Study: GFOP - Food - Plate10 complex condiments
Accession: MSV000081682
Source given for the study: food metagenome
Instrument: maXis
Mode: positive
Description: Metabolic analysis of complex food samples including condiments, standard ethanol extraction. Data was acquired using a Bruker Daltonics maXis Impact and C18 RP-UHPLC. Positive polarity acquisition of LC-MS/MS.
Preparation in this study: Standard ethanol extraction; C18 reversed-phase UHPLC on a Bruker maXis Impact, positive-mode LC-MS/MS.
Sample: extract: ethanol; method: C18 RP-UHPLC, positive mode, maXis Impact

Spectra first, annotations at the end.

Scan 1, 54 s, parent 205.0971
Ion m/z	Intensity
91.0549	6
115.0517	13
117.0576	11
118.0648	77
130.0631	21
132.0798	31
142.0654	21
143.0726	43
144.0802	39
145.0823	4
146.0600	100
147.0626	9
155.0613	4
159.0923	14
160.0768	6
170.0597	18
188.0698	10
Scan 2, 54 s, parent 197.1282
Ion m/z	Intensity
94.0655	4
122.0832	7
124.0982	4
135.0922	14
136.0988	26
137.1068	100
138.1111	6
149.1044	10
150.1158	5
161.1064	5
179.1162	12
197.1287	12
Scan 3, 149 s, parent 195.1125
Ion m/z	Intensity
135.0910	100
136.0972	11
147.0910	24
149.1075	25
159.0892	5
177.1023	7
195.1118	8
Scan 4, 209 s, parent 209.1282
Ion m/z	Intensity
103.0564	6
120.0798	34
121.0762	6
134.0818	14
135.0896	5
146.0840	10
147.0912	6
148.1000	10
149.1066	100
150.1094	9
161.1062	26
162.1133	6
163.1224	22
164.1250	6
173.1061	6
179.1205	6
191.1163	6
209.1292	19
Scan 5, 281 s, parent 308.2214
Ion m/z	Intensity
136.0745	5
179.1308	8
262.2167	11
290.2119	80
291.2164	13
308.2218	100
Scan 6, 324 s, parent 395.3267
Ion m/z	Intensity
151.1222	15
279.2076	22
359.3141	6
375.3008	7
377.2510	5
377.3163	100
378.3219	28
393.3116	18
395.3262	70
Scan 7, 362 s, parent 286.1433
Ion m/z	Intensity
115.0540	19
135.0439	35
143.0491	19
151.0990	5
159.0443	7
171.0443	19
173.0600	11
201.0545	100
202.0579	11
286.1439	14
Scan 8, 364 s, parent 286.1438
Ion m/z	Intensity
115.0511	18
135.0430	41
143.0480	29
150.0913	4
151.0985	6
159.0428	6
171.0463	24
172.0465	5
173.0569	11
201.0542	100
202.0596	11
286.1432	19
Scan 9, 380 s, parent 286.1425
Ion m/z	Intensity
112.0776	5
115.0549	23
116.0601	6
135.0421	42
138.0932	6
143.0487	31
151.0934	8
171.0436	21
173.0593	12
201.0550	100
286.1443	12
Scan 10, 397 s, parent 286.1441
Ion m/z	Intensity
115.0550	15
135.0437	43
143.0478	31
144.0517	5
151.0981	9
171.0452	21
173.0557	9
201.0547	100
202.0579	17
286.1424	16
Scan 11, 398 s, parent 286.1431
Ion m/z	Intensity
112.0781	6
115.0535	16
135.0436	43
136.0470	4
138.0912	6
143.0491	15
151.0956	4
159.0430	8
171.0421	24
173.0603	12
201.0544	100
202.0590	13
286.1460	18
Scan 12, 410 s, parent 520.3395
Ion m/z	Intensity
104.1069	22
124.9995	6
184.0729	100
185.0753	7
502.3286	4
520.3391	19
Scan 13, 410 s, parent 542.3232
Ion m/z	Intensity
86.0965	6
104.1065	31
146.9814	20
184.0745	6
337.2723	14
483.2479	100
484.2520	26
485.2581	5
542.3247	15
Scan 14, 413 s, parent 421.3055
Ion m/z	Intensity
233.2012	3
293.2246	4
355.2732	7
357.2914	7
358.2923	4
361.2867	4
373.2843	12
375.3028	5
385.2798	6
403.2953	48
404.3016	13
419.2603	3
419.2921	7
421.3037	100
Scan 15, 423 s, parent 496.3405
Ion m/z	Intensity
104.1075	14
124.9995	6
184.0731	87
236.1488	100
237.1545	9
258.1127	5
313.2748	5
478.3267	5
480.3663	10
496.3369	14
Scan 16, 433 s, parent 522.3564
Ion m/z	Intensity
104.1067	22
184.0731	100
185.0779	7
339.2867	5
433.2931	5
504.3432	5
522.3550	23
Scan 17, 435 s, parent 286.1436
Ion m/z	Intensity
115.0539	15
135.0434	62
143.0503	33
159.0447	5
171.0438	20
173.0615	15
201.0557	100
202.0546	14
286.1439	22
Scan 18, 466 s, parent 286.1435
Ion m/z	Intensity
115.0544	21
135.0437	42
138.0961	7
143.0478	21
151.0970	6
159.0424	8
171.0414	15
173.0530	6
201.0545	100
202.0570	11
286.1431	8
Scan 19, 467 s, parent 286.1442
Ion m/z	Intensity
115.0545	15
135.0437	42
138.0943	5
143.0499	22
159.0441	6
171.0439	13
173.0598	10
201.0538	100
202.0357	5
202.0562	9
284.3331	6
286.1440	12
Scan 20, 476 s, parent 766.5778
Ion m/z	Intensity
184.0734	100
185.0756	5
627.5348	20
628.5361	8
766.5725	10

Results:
1 (205.0971): [M+H]+ of Tryptophan (C11H12N2O2); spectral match. NC(Cc1c[nH]c2ccccc12)C(=O)O.
Assigned peaks: 91.0549 = C7H7+ loss of C4H6N2O2; 117.0576 = C8H7N+•; 118.0648 = C8H8N+ (*c1c[nH]c2ccccc12); 132.0798 = C9H10N+ (*Cc1c[nH]c2ccccc12); 142.0654 = C10H8N+ loss of CH5NO2; 143.0726 = C10H9N+•; 144.0802 = C10H10N+ loss of CH3NO2; 146.0600 = C9H8NO+ loss of C2H5NO; 159.0923 = C10H11N2+ tryptophan immonium; 170.0597 = C11H8NO+ loss of H2O + NH3; 188.0698 = C11H10NO2+ loss of NH3
2 (197.1282): The ion is C10H17N2O2+.
Assigned peaks: 94.0655 = C6H8N+ loss of C4H9NO2; 135.0922 = C8H11N2+ loss of C2H6O2; 136.0988 = C8H12N2+•; 137.1068 = C8H13N2+ loss of C2H4O2; 161.1064 = C10H13N2+ loss of 2 H2O; 197.1287 = C10H17N2O2+ (precursor)
3 (195.1125): C10H15N2O2+; most likely C10H14N2O2 as [M+H]+. No structure assigned.
Assigned peaks: 135.0910 = C8H11N2+ loss of C2H4O2; 147.0910 = C9H11N2+ loss of CH4O2; 149.1075 = C9H13N2+ loss of CH2O2; 177.1023 = C10H13N2O+ loss of H2O; 195.1118 = C10H15N2O2+ (precursor)
4 (209.1282): The ion is C11H17N2O2+.
Assigned peaks: 120.0798 = C8H10N+ loss of C3H7NO2; 121.0762 = C7H9N2+ loss of C4H8O2; 147.0912 = C9H11N2+ loss of C2H6O2; 149.1066 = C9H13N2+ loss of C2H4O2; 161.1062 = C10H13N2+ loss of CH4O2; 163.1224 = C10H15N2+ loss of CH2O2; 173.1061 = C11H13N2+ loss of 2 H2O; 191.1163 = C11H15N2O+ loss of H2O; 209.1292 = C11H17N2O2+ (precursor)
5 (308.2214): C18H30NO3+; most likely C18H29NO3 as [M+H]+. No structure assigned.
Assigned peaks: 136.0745 = C8H10NO+ loss of C10H20O2; 179.1308 = C11H17NO+•; 262.2167 = C17H28NO+ loss of CH2O2; 290.2119 = C18H28NO2+ loss of H2O; 308.2218 = C18H30NO3+ (precursor)
Ranked candidates for C18H29NO3 [M+H]+: 6% 1-hydroxy-12-(5-hydroxy-6-methylpyridin-2-yl)dodecan-6-one, Cc1nc(CCCCCCC(=O)CCCCCO)ccc1O; 4% 12-(4-hydroxyanilino)dodecanoic acid, O=C(O)CCCCCCCCCCCNc1ccc(O)cc1; 3% O=C(O)CC1(CN2CC3(CCCCC3)CC2=O)CCCCC1; 87% other
6 (395.3267): The ion is C23H43N2O3+.
Assigned peaks: 151.1222 = C9H15N2+; 279.2076 = C16H27N2O2+ loss of C7H16O; 377.3163 = C23H41N2O2+ loss of H2O; 395.3262 = C23H43N2O3+ (precursor)
7 (286.1433): [M+H]+ of Piperine (C17H19NO3); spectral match. O=C(C=CC=Cc1ccc2c(c1)OCO2)N1CCCCC1.
Assigned peaks: 115.0540 = C9H7+ loss of C8H13NO3; 135.0439 = C8H7O2+ loss of C9H13NO; 143.0491 = C10H7O+ loss of C7H13NO2; 159.0443 = C10H7O2+ loss of C7H13NO; 171.0443 = C11H7O2+ loss of C6H13NO; 173.0600 = C11H9O2+ (*C=CC=Cc1ccc2c(c1)OCO2); 201.0545 = C12H9O3+ (*C(=O)C=CC=Cc1ccc2c(c1)OCO2); 286.1439 = C17H20NO3+ (precursor)
8 (286.1438): Piperine, C17H19NO3, [M+H]+, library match (level 2). SMILES O=C(C=CC=Cc1ccc2c(c1)OCO2)N1CCCCC1.
Assigned peaks: 135.0430 = C8H7O2+ loss of C9H13NO; 143.0480 = C10H7O+ loss of C7H13NO2; 150.0913 = C9H12NO+ loss of C8H8O2; 159.0428 = C10H7O2+ loss of C7H13NO; 201.0542 = C12H9O3+ (*C(=O)C=CC=Cc1ccc2c(c1)OCO2); 286.1432 = C17H20NO3+ (precursor)
9 (286.1425): Neutral formula C17H19NO3 ([M+H]+); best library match Piperine, SMILES O=C(C=CC=Cc1ccc2c(c1)OCO2)N1CCCCC1.
Assigned peaks: 115.0549 = C9H7+ loss of C8H13NO3; 143.0487 = C10H7O+ loss of C7H13NO2; 171.0436 = C11H7O2+ loss of C6H13NO; 173.0593 = C11H9O2+ (*C=CC=Cc1ccc2c(c1)OCO2); 201.0550 = C12H9O3+ (*C(=O)C=CC=Cc1ccc2c(c1)OCO2); 286.1443 = C17H20NO3+ (precursor)
10 (286.1441): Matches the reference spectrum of Piperine. Formula C17H19NO3, ion [M+H]+, structure O=C(C=CC=Cc1ccc2c(c1)OCO2)N1CCCCC1.
Assigned peaks: 115.0550 = C9H7+ loss of C8H13NO3; 135.0437 = C8H7O2+ loss of C9H13NO; 201.0547 = C12H9O3+ (*C(=O)C=CC=Cc1ccc2c(c1)OCO2); 286.1424 = C17H20NO3+ (precursor)
11 (286.1431): Putatively Piperine (C17H19NO3, [M+H]+): O=C(C=CC=Cc1ccc2c(c1)OCO2)N1CCCCC1.
Assigned peaks: 115.0535 = C9H7+ loss of C8H13NO3; 135.0436 = C8H7O2+ loss of C9H13NO; 143.0491 = C10H7O+ loss of C7H13NO2; 159.0430 = C10H7O2+ loss of C7H13NO; 173.0603 = C11H9O2+ (*C=CC=Cc1ccc2c(c1)OCO2); 201.0544 = C12H9O3+ (*C(=O)C=CC=Cc1ccc2c(c1)OCO2); 286.1460 = C17H20NO3+ (precursor)
12 (520.3395): Level 3: LPC 18:2 | C26H50NO7P | [M+H]+.
Assigned peaks: 104.1069 = C5H14NO+; 124.9995 = C2H6O4P+; 184.0729 = C5H15NO4P+; 502.3286 = C26H49NO6P+ loss of H2O; 520.3391 = C26H51NO7P+ (precursor)
13 (542.3232): C26H50NNaO7P+; most likely C26H50NO7P as [M+Na]+. No structure assigned.
Assigned peaks: 86.0965 = C5H12N+; 104.1065 = C5H14NO+; 146.9814 = C2H5NaO4P+; 184.0745 = C12H10NO+; 483.2479 = C23H41NaO7P+ loss of C3H9N; 542.3247 = C26H50NNaO7P+ (precursor)
14 (421.3055): Best formula C24H40N2O4 as [M+H]+; not identified further.
Assigned peaks: 233.2012 = C15H25N2+ loss of C9H16O4; 293.2246 = C22H29+ loss of C2H12N2O4; 355.2732 = C23H35N2O+ loss of CH6O3; 357.2914 = C23H37N2O+ loss of CH2O2 + H2O; 373.2843 = C23H37N2O2+ loss of CH4O2; 403.2953 = C24H39N2O3+ loss of H2O; 421.3037 = C24H41N2O4+ (precursor)
15 (496.3405): Fragments are those of a lysophosphatidylcholine. Mass fits LPC 16:0, C24H50NO7P, as [M+H]+.
Assigned peaks: 104.1075 = C5H14NO+; 124.9995 = C2H6O4P+; 184.0731 = C5H15NO4P+; 313.2748 = C19H37O3+ loss of C5H14NO4P; 478.3267 = C24H49NO6P+ loss of H2O; 496.3369 = C24H51NO7P+ (precursor)
16 (522.3564): Fragments are those of a lysophosphatidylcholine. Mass fits LPC 18:1, C26H52NO7P, as [M+H]+.
Assigned peaks: 104.1067 = C5H14NO+; 184.0731 = C5H15NO4P+; 339.2867 = C21H39O3+ loss of C5H14NO4P; 504.3432 = C26H51NO6P+ loss of H2O; 522.3550 = C26H53NO7P+ (precursor)
17 (286.1436): [M+H]+ of Piperine (C17H19NO3); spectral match. C1Oc2ccc(C=CC=CC(=O)N3CCCCC3)cc2O1.
Assigned peaks: 115.0539 = C9H7+ loss of C8H13NO3; 135.0434 = C8H7O2+ loss of C9H13NO; 159.0447 = C10H7O2+ loss of C7H13NO; 171.0438 = C11H7O2+ loss of C6H13NO; 286.1439 = C17H20NO3+ (precursor)
18 (286.1435): [M+H]+ of Piperine (C17H19NO3); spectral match. O=C(C=CC=Cc1ccc2c(c1)OCO2)N1CCCCC1.
Assigned peaks: 115.0544 = C9H7+ loss of C8H13NO3; 135.0437 = C8H7O2+ loss of C9H13NO; 143.0478 = C10H7O+ loss of C7H13NO2; 201.0545 = C12H9O3+ (*C(=O)C=CC=Cc1ccc2c(c1)OCO2); 286.1431 = C17H20NO3+ (precursor)
19 (286.1442): Piperine, C17H19NO3, [M+H]+, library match (level 2). SMILES O=C(C=CC=Cc1ccc2c(c1)OCO2)N1CCCCC1.
Assigned peaks: 115.0545 = C9H7+ loss of C8H13NO3; 135.0437 = C8H7O2+ loss of C9H13NO; 143.0499 = C10H7O+ loss of C7H13NO2; 159.0441 = C10H7O2+ loss of C7H13NO; 171.0439 = C11H7O2+ loss of C6H13NO; 173.0598 = C11H9O2+ (*C=CC=Cc1ccc2c(c1)OCO2); 201.0538 = C12H9O3+ (*C(=O)C=CC=Cc1ccc2c(c1)OCO2); 286.1440 = C17H20NO3+ (precursor)
20 (766.5778): [M+H]+ of PC O-36:5, C44H80NO7P (rule-based lipid annotation). Only the total of carbons and double bonds is known.
Assigned peaks: 184.0734 = C5H15NO4P+; 627.5348 = C41H71O4+ loss of C3H10NO3P; 766.5725 = C44H81NO7P+ (precursor)
